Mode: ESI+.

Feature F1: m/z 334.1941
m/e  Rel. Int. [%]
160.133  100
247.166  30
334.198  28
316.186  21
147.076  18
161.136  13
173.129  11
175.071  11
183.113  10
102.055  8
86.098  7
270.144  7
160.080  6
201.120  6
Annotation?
Ion C14H28N3O6+, likely [M+H]+ of C14H27N3O6; structure open. (p = 0.95). Retention time: 156 s.
Possible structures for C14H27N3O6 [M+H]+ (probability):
- CCOC(=O)C(CC(C)C)NC(=O)C(CO)NC(=O)C(N)CO (in silico) (0.12)
- other (0.88)

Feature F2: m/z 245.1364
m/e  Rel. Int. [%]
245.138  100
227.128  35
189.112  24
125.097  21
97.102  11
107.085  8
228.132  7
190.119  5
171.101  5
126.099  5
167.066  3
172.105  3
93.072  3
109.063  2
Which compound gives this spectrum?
Composition C12H21O5+; not identified further. (p = 0.96). Retention time: 180 s.

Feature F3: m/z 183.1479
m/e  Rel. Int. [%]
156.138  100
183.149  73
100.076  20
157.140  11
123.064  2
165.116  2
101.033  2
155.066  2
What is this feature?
Ion C10H19N2O+, likely [M+H]+ of C10H18N2O; structure open. (p = 0.97). Retention time: 195 s.

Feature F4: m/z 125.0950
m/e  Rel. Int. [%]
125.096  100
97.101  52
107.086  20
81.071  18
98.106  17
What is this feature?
Composition C8H13O+; not identified further. Possibly formed in the source. (p = 0.96). Retention time: 239 s.

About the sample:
Source: Homo sapiens
MS platform: maXis
Clinical group: healthy
Material: skin swab, upper back
Method: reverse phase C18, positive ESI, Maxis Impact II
Time: Week 3
Data set: Lululemon clothes study
MassIVE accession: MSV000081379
